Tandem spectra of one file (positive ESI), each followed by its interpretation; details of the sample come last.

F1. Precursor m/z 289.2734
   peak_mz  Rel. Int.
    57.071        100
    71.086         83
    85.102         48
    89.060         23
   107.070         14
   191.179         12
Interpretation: Likely formula C17H36O3 ([M+H]+, ion C17H37O3+). (p = 0.99). RT 346 s.
Peak assignments: 57.071 = C4H9+ | 71.086 = C5H11+ | 85.102 = C6H13+ | 107.070 = C4H11O3+ | 191.179 = C14H23+ (C3H14O3 lost)
Structure candidates for C17H36O3 [M+H]+, most likely first: 0.27 2-(2-tridecoxyethoxy)ethanol, CCCCCCCCCCCCCOCCOCCO | 0.73 not listed

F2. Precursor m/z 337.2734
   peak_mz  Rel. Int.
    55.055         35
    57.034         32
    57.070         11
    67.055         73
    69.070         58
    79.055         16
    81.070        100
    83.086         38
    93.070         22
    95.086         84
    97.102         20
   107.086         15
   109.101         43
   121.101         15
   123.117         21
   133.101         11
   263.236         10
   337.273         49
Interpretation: Composition C21H37O3+; not identified further. (p = 1.00). RT 347 s.
Peak assignments: 55.055 = C4H7+ | 57.034 = C3H5O+ | 57.070 = C4H9+ | 67.055 = C5H7+ | 69.070 = C5H9+ | 79.055 = C6H7+ | 81.070 = C6H9+ | 83.086 = C6H11+ | 93.070 = C7H9+ | 95.086 = C7H11+ | 97.102 = C7H13+ | 107.086 = C8H11+ | 109.101 = C8H13+ | 121.101 = C9H13+ | 123.117 = C9H15+ | 133.101 = C10H13+ | 337.273 = C21H37O3+ precursor

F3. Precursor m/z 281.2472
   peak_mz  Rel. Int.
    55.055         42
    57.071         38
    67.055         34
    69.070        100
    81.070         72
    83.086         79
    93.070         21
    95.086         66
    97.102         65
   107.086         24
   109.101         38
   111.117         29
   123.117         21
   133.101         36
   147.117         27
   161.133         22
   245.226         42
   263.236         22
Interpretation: Composition C18H33O2+; not identified further. Likely class: Fatty Acyls. (p = 1.00). RT 332 s.
Peak assignments: 55.055 = C4H7+ | 57.071 = C4H9+ | 67.055 = C5H7+ | 69.070 = C5H9+ | 81.070 = C6H9+ | 83.086 = C6H11+ | 93.070 = C7H9+ | 95.086 = C7H11+ | 97.102 = C7H13+ | 107.086 = C8H11+ | 109.101 = C8H13+ | 111.117 = C8H15+ | 123.117 = C9H15+ | 133.101 = C10H13+ | 147.117 = C11H15+ | 245.226 = C18H29+ (2 H2O lost) | 263.236 = C18H31O+ (H2O lost)

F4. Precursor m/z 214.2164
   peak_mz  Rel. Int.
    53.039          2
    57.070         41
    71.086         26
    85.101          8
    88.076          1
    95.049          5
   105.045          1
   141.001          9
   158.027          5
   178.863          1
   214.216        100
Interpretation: Composition C13H28NO+; not identified further. (p = 1.00). RT 336 s.
Peak assignments: 53.039 = C4H5+ | 57.070 = C4H9+ | 71.086 = C5H11+ | 85.101 = C6H13+ | 214.216 = C13H28NO+ precursor

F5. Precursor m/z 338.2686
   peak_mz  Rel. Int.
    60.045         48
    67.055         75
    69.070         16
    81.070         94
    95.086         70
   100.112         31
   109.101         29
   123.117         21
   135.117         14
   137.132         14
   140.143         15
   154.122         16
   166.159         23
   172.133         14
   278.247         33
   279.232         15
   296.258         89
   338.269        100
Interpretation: Composition C20H36NO3+; not identified further. (p = 1.00). RT 339 s.
Peak assignments: 60.045 = C2H6NO+ | 67.055 = C5H7+ | 69.070 = C5H9+ | 81.070 = C6H9+ | 95.086 = C7H11+ | 100.112 = C6H14N+ | 109.101 = C8H13+ | 123.117 = C9H15+ | 135.117 = C10H15+ | 137.132 = C10H17+ | 140.143 = C9H18N+ | 154.122 = C9H16NO+ | 166.159 = C11H20N+ | 172.133 = C9H18NO2+ | 278.247 = C18H32NO+ (C2H4O2 lost) | 279.232 = C18H31O2+ (C2H5NO lost) | 296.258 = C18H34NO2+ (C2H2O lost) | 338.269 = C20H36NO3+ precursor

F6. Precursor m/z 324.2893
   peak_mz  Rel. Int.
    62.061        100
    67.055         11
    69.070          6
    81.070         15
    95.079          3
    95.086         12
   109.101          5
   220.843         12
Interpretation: [M+H]+ of NAE 18:2, C20H37NO2. (p = 0.96). RT 348 s.
Peak assignments: 62.061 = C2H8NO+ | 67.055 = C5H7+ | 69.070 = C5H9+ | 81.070 = C6H9+ | 95.086 = C7H11+ | 109.101 = C8H13+

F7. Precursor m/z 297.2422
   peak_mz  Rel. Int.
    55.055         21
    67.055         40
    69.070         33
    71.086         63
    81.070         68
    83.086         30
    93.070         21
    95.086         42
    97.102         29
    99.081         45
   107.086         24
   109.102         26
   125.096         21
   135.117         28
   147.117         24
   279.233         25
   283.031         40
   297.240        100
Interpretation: Level 3: C18H32O3 | [M+H]+ | FA 18:2;O or isomer. Belongs to fatty acid. RT 344 s.
Peak assignments: 55.055 = C4H7+ | 67.055 = C5H7+ | 69.070 = C5H9+ | 71.086 = C5H11+ | 81.070 = C6H9+ | 83.086 = C6H11+ | 93.070 = C7H9+ | 95.086 = C7H11+ | 97.102 = C7H13+ | 99.081 = C6H11O+ | 107.086 = C8H11+ | 109.102 = C8H13+ | 125.096 = C8H13O+ | 135.117 = C10H15+ | 147.117 = C11H15+ | 279.233 = C18H31O2+ (H2O lost) | 297.240 = C18H33O3+ precursor

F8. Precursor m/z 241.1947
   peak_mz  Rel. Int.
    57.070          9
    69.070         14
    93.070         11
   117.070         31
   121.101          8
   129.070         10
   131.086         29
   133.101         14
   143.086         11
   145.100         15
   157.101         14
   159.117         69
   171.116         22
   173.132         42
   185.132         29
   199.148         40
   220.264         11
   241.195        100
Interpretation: Composition C18H25+; not identified further. (p = 0.99). RT 331 s.
Peak assignments: 57.070 = C4H9+ | 69.070 = C5H9+ | 93.070 = C7H9+ | 117.070 = C9H9+ | 121.101 = C9H13+ | 129.070 = C10H9+ | 131.086 = C10H11+ | 133.101 = C10H13+ | 143.086 = C11H11+ (C7H14 lost) | 145.100 = C11H13+ (C7H12 lost) | 157.101 = C12H13+ (C6H12 lost) | 159.117 = C12H15+ (C6H10 lost) | 171.116 = C13H15+ (C5H10 lost) | 173.132 = C13H17+ (C5H8 lost) | 185.132 = C14H17+ (C4H8 lost) | 199.148 = C15H19+ (C3H6 lost) | 241.195 = C18H25+ precursor

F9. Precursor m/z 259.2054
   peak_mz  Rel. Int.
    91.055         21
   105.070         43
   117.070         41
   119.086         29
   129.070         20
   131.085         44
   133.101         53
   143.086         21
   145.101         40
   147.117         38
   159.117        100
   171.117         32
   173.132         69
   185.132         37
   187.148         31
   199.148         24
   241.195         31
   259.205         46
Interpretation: Composition C18H27O+; not identified further. (p = 1.00). RT 330 s.
Peak assignments: 91.055 = C7H7+ | 105.070 = C8H9+ | 117.070 = C9H9+ | 119.086 = C9H11+ | 129.070 = C10H9+ | 131.085 = C10H11+ | 133.101 = C10H13+ | 143.086 = C11H11+ | 145.101 = C11H13+ | 147.117 = C11H15+ | 159.117 = C12H15+ | 171.117 = C13H15+ (C5H12O lost) | 173.132 = C13H17+ (C5H10O lost) | 185.132 = C14H17+ (C4H10O lost) | 187.148 = C14H19+ (C4H8O lost) | 199.148 = C15H19+ (C3H8O lost) | 241.195 = C18H25+ (H2O lost) | 259.205 = C18H27O+ precursor

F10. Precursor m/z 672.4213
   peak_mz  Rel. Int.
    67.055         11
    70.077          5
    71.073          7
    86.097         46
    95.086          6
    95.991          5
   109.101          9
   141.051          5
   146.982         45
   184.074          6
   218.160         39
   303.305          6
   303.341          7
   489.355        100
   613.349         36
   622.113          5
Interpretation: [M+Na]+ of PC 25:1;O, C33H64NO9P. (p = 0.92). RT 344 s.
Peak assignments: 67.055 = C5H7+ | 86.097 = C5H12N+ | 95.086 = C7H11+ | 109.101 = C8H13+ | 146.982 = C2H5NaO4P+ | 303.305 = C22H39+ | 489.355 = C28H50NaO5+ | 613.349 = C30H55NaO9P+ (C3H9N lost)

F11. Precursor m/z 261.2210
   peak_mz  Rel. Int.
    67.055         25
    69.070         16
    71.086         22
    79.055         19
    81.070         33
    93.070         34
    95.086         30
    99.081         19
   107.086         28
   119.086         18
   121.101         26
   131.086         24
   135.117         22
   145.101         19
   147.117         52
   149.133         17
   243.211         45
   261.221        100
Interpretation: Composition C18H29O+; not identified further. Likely class: Fatty Acyls. (p = 1.00). RT 339 s.
Peak assignments: 67.055 = C5H7+ | 69.070 = C5H9+ | 71.086 = C5H11+ | 79.055 = C6H7+ | 81.070 = C6H9+ | 93.070 = C7H9+ | 95.086 = C7H11+ | 99.081 = C6H11O+ | 107.086 = C8H11+ | 119.086 = C9H11+ | 121.101 = C9H13+ | 131.086 = C10H11+ | 135.117 = C10H15+ | 145.101 = C11H13+ | 147.117 = C11H15+ | 149.133 = C11H17+ | 243.211 = C18H27+ (H2O lost) | 261.221 = C18H29O+ precursor

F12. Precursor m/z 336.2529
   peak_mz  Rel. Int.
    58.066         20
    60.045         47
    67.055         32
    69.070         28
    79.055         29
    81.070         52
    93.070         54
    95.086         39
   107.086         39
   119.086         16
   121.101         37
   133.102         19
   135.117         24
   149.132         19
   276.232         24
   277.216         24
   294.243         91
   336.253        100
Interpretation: Composition C20H34NO3+; not identified further. (p = 1.00). RT 331 s.
Peak assignments: 58.066 = C3H8N+ | 60.045 = C2H6NO+ | 67.055 = C5H7+ | 69.070 = C5H9+ | 79.055 = C6H7+ | 81.070 = C6H9+ | 93.070 = C7H9+ | 95.086 = C7H11+ | 107.086 = C8H11+ | 119.086 = C9H11+ | 121.101 = C9H13+ | 133.102 = C10H13+ | 135.117 = C10H15+ | 149.132 = C11H17+ | 276.232 = C18H30NO+ (C2H4O2 lost) | 277.216 = C18H29O2+ (C2H5NO lost) | 294.243 = C18H32NO2+ (C2H2O lost) | 336.253 = C20H34NO3+ precursor

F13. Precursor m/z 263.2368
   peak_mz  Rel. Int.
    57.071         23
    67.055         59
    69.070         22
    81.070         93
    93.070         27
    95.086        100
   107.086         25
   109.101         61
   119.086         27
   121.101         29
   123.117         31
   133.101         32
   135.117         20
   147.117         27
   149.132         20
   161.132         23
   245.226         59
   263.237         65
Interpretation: Composition C18H31O+; not identified further. Likely class: Fatty Acyls. (p = 1.00). RT 332 s.
Peak assignments: 57.071 = C4H9+ | 67.055 = C5H7+ | 69.070 = C5H9+ | 81.070 = C6H9+ | 93.070 = C7H9+ | 95.086 = C7H11+ | 107.086 = C8H11+ | 109.101 = C8H13+ | 119.086 = C9H11+ | 121.101 = C9H13+ | 123.117 = C9H15+ | 133.101 = C10H13+ | 135.117 = C10H15+ | 147.117 = C11H15+ | 149.132 = C11H17+ | 161.132 = C12H17+ | 245.226 = C18H29+ (H2O lost) | 263.237 = C18H31O+ precursor

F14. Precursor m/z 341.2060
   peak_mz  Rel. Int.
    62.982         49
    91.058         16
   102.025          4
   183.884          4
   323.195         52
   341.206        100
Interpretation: No annotation. RT 329 s.

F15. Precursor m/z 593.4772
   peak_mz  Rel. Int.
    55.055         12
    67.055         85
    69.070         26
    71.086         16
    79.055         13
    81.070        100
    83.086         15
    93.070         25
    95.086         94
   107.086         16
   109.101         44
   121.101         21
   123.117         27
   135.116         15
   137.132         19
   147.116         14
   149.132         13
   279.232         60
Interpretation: Composition C36H65O6+; not identified further. (p = 0.99). RT 340 s.
Peak assignments: 55.055 = C4H7+ | 67.055 = C5H7+ | 69.070 = C5H9+ | 71.086 = C5H11+ | 79.055 = C6H7+ | 81.070 = C6H9+ | 83.086 = C6H11+ | 93.070 = C7H9+ | 95.086 = C7H11+ | 107.086 = C8H11+ | 109.101 = C8H13+ | 121.101 = C9H13+ | 123.117 = C9H15+ | 135.116 = C10H15+ | 137.132 = C10H17+ | 147.116 = C11H15+ | 149.132 = C11H17+ | 279.232 = C18H31O2+

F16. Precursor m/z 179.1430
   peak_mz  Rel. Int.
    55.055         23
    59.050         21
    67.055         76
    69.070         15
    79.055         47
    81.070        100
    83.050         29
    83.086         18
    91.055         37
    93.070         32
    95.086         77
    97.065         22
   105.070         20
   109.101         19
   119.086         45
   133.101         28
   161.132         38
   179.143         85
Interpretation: Composition C12H19O+; not identified further. (p = 1.00). RT 333 s.
Peak assignments: 55.055 = C4H7+ | 59.050 = C3H7O+ | 67.055 = C5H7+ | 69.070 = C5H9+ | 79.055 = C6H7+ | 81.070 = C6H9+ (C6H10O lost) | 83.050 = C5H7O+ (C7H12 lost) | 83.086 = C6H11+ (C6H8O lost) | 91.055 = C7H7+ (C5H12O lost) | 93.070 = C7H9+ (C5H10O lost) | 95.086 = C7H11+ (C5H8O lost) | 97.065 = C6H9O+ (C6H10 lost) | 105.070 = C8H9+ (C4H10O lost) | 109.101 = C8H13+ (C4H6O lost) | 119.086 = C9H11+ (C3H8O lost) | 133.101 = C10H13+ (C2H6O lost) | 161.132 = C12H17+ (H2O lost) | 179.143 = C12H19O+ precursor

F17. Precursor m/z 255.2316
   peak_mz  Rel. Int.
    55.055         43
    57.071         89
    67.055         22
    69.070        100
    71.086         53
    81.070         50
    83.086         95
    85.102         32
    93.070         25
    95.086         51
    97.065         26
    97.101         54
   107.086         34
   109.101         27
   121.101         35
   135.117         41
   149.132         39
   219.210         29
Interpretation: Composition C16H31O2+; not identified further. Likely class: Fatty Acyls. (p = 1.00). RT 334 s.
Peak assignments: 55.055 = C4H7+ | 57.071 = C4H9+ | 67.055 = C5H7+ | 69.070 = C5H9+ | 71.086 = C5H11+ | 81.070 = C6H9+ | 83.086 = C6H11+ | 85.102 = C6H13+ | 93.070 = C7H9+ | 95.086 = C7H11+ | 97.065 = C6H9O+ | 97.101 = C7H13+ | 107.086 = C8H11+ | 109.101 = C8H13+ | 121.101 = C9H13+ | 135.117 = C10H15+ | 219.210 = C16H27+ (2 H2O lost)

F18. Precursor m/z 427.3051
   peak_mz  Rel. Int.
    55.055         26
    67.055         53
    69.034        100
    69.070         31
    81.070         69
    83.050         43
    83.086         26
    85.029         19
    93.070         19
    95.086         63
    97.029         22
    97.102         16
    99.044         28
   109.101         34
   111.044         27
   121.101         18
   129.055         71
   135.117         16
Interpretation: Composition C24H43O6+; not identified further. Likely class: Fatty Acyls. (p = 0.96). RT 330 s.
Peak assignments: 55.055 = C4H7+ | 67.055 = C5H7+ | 69.034 = C4H5O+ | 69.070 = C5H9+ | 81.070 = C6H9+ | 83.050 = C5H7O+ | 83.086 = C6H11+ | 85.029 = C4H5O2+ | 93.070 = C7H9+ | 95.086 = C7H11+ | 97.029 = C5H5O2+ | 97.102 = C7H13+ | 99.044 = C5H7O2+ | 109.101 = C8H13+ | 111.044 = C6H7O2+ | 121.101 = C9H13+ | 129.055 = C6H9O3+ | 135.117 = C10H15+
Structure candidates, most likely first: 0.09 CCCCCC=CCC=CCCCCCCCC(=O)OC(CO)C1OCC(O)C1O as [M+H]+ | 0.04 CCCCCCC(O)CC=CCCCCCCCC(=O)OC(CO)C1OCC(O)C1O as [M+H-H2O]+ | 0.87 not listed

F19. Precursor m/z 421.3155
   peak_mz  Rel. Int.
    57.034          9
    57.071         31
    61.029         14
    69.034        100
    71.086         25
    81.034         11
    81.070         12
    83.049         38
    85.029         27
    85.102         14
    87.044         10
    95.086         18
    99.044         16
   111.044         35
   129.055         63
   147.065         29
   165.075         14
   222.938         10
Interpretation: Likely formula C22H44O7 ([M+H]+, ion C22H45O7+). Likely class: Fatty Acyls. (p = 0.98). RT 336 s.
Peak assignments: 57.034 = C3H5O+ | 57.071 = C4H9+ | 61.029 = C2H5O2+ | 69.034 = C4H5O+ | 71.086 = C5H11+ | 81.034 = C5H5O+ | 81.070 = C6H9+ | 83.049 = C5H7O+ | 85.029 = C4H5O2+ | 85.102 = C6H13+ | 87.044 = C4H7O2+ | 95.086 = C7H11+ | 99.044 = C5H7O2+ | 111.044 = C6H7O2+ | 129.055 = C6H9O3+ | 147.065 = C6H11O4+ | 165.075 = C6H13O5+
Structure candidates for C22H44O7 [M+H]+, most likely first: 0.19 2,3,4,5,6-pentahydroxyhexyl hexadecanoate, CCCCCCCCCCCCCCCC(=O)OCC(O)C(O)C(O)C(O)CO | 0.11 CCCCCCCCCCCCCCCC(=O)OC(C(O)CO)C(O)C(O)CO | 0.70 not listed

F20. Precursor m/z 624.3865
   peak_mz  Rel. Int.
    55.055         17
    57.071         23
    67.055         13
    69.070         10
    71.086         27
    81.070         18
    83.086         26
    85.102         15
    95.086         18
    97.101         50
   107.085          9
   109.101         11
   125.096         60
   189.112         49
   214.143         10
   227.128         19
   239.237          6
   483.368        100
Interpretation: Composition C30H59NO10P+; not identified further. Likely class: Glycerophospholipids. (p = 1.00). RT 336 s.
Peak assignments: 55.055 = C4H7+ | 57.071 = C4H9+ | 67.055 = C5H7+ | 69.070 = C5H9+ | 71.086 = C5H11+ | 81.070 = C6H9+ | 83.086 = C6H11+ | 85.102 = C6H13+ | 95.086 = C7H11+ | 97.101 = C7H13+ | 107.085 = C8H11+ | 109.101 = C8H13+ | 125.096 = C8H13O+ | 189.112 = C9H17O4+ | 227.128 = C12H19O4+ | 239.237 = C16H31O+ | 483.368 = C28H51O6+

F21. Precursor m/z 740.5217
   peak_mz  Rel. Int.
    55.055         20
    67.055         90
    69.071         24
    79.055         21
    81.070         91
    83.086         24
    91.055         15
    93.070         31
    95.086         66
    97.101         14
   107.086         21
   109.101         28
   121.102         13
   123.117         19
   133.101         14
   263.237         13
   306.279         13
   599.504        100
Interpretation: Composition C41H75NO8P+; not identified further. Likely class: Glycerophospholipids. (p = 0.99). RT 334 s.
Peak assignments: 55.055 = C4H7+ | 67.055 = C5H7+ | 69.071 = C5H9+ | 79.055 = C6H7+ | 81.070 = C6H9+ | 83.086 = C6H11+ | 91.055 = C7H7+ | 93.070 = C7H9+ | 95.086 = C7H11+ | 97.101 = C7H13+ | 107.086 = C8H11+ | 109.101 = C8H13+ | 121.102 = C9H13+ | 123.117 = C9H15+ | 133.101 = C10H13+ | 263.237 = C18H31O+ | 599.504 = C39H67O4+

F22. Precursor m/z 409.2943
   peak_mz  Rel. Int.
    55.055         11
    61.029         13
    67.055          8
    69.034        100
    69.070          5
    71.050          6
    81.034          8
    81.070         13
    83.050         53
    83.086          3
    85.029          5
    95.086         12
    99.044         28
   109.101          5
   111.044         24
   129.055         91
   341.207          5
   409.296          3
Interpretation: Composition C24H41O5+; not identified further. This ion alone may not settle the call. (p = 0.93). RT 330 s.
Peak assignments: 55.055 = C4H7+ | 61.029 = C2H5O2+ | 67.055 = C5H7+ | 69.034 = C4H5O+ | 69.070 = C5H9+ | 71.050 = C4H7O+ | 81.034 = C5H5O+ | 81.070 = C6H9+ | 83.050 = C5H7O+ | 85.029 = C4H5O2+ | 95.086 = C7H11+ | 99.044 = C5H7O2+ | 109.101 = C8H13+ | 111.044 = C6H7O2+ | 129.055 = C6H9O3+ | 409.296 = C24H41O5+ precursor

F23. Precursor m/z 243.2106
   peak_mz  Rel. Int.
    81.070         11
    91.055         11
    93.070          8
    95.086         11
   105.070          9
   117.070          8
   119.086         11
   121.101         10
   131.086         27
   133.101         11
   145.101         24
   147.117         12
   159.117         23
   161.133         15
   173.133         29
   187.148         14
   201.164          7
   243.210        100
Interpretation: Composition C18H27+; not identified further. (p = 1.00). RT 340 s.
Peak assignments: 81.070 = C6H9+ | 91.055 = C7H7+ | 93.070 = C7H9+ | 95.086 = C7H11+ | 105.070 = C8H9+ | 117.070 = C9H9+ | 119.086 = C9H11+ | 121.101 = C9H13+ | 131.086 = C10H11+ | 133.101 = C10H13+ | 145.101 = C11H13+ (C7H14 lost) | 147.117 = C11H15+ (C7H12 lost) | 159.117 = C12H15+ (C6H12 lost) | 161.133 = C12H17+ (C6H10 lost) | 173.133 = C13H17+ (C5H10 lost) | 187.148 = C14H19+ (C4H8 lost) | 201.164 = C15H21+ (C3H6 lost) | 243.210 = C18H27+ precursor

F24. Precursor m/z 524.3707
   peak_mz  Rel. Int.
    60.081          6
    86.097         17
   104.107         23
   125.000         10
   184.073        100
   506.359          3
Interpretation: lysophosphatidylcholine; LPC 18:0; C26H54NO7P; [M+H]+. The spectrum gives chain length, not branching or attachment site. RT 333 s.
Peak assignments: 60.081 = C3H10N+ | 86.097 = C5H12N+ | 104.107 = C5H14NO+ | 125.000 = C2H6O4P+ | 184.073 = C5H15NO4P+

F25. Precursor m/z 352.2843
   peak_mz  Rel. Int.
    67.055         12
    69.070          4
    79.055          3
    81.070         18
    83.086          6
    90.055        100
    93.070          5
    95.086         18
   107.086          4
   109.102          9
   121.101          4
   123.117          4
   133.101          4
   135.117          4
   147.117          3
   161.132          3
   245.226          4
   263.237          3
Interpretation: C21H37NO3, seen as [M+H]+: FA 18:2 amide of alanine. RT 347 s.
Peak assignments: 67.055 = C5H7+ | 69.070 = C5H9+ | 79.055 = C6H7+ | 81.070 = C6H9+ | 83.086 = C6H11+ | 90.055 = C3H8NO2+ | 93.070 = C7H9+ | 95.086 = C7H11+ | 107.086 = C8H11+ | 109.102 = C8H13+ | 121.101 = C9H13+ | 123.117 = C9H15+ | 133.101 = C10H13+ | 135.117 = C10H15+ | 147.117 = C11H15+ | 161.132 = C12H17+ | 245.226 = C18H29+ | 263.237 = C18H31O+ (C3H7NO2 lost)

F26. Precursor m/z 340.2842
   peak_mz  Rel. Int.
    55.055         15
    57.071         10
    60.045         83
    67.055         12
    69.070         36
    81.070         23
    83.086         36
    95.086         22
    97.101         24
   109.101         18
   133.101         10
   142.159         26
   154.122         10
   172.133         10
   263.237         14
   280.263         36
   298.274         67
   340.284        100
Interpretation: Composition C20H38NO3+; not identified further. (p = 1.00). RT 348 s.
Peak assignments: 55.055 = C4H7+ | 57.071 = C4H9+ | 60.045 = C2H6NO+ | 67.055 = C5H7+ | 69.070 = C5H9+ | 81.070 = C6H9+ | 83.086 = C6H11+ | 95.086 = C7H11+ | 97.101 = C7H13+ | 109.101 = C8H13+ | 133.101 = C10H13+ | 142.159 = C9H20N+ | 154.122 = C9H16NO+ | 172.133 = C9H18NO2+ | 263.237 = C18H31O+ (C2H7NO2 lost) | 280.263 = C18H34NO+ (C2H4O2 lost) | 340.284 = C20H38NO3+ precursor

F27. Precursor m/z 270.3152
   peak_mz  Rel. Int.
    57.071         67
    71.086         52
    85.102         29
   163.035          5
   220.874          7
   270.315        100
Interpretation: Composition C18H40N+; not identified further. Likely class: Organonitrogen compounds. (p = 1.00). RT 338 s.
Peak assignments: 57.071 = C4H9+ | 71.086 = C5H11+ | 85.102 = C6H13+ | 270.315 = C18H40N+ precursor

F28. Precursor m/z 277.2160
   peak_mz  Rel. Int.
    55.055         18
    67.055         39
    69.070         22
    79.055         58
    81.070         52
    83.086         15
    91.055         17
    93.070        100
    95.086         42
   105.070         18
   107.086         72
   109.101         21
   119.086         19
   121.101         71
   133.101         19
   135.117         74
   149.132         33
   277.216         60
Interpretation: Composition C18H29O2+; not identified further. (p = 1.00). RT 331 s.
Peak assignments: 55.055 = C4H7+ | 67.055 = C5H7+ | 69.070 = C5H9+ | 79.055 = C6H7+ | 81.070 = C6H9+ | 83.086 = C6H11+ | 91.055 = C7H7+ | 93.070 = C7H9+ | 95.086 = C7H11+ | 105.070 = C8H9+ | 107.086 = C8H11+ | 109.101 = C8H13+ | 119.086 = C9H11+ | 121.101 = C9H13+ | 133.101 = C10H13+ | 135.117 = C10H15+ | 149.132 = C11H17+ | 277.216 = C18H29O2+ precursor

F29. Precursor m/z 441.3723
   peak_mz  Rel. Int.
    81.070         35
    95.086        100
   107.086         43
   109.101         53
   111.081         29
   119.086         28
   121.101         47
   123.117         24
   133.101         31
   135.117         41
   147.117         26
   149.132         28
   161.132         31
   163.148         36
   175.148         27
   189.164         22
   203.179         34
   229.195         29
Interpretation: Composition C30H49O2+; not identified further. Likely class: Prenol lipids. (p = 1.00). RT 345 s.
Peak assignments: 81.070 = C6H9+ | 95.086 = C7H11+ | 107.086 = C8H11+ | 109.101 = C8H13+ | 111.081 = C7H11O+ | 119.086 = C9H11+ | 121.101 = C9H13+ | 123.117 = C9H15+ | 133.101 = C10H13+ | 135.117 = C10H15+ | 147.117 = C11H15+ | 149.132 = C11H17+ | 161.132 = C12H17+ | 163.148 = C12H19+ | 175.148 = C13H19+ | 189.164 = C14H21+ | 203.179 = C15H23+ | 229.195 = C17H25+

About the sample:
MS platform: Q Exactive HF
Study design: Non-targeted metabolomics of extracts from Streptomyces isolates, intended for natural product discovery in a teaching class. Extracts of several isolates are compared with a media blank and a QC mix.
Sample metadata: run type: medium control
Study: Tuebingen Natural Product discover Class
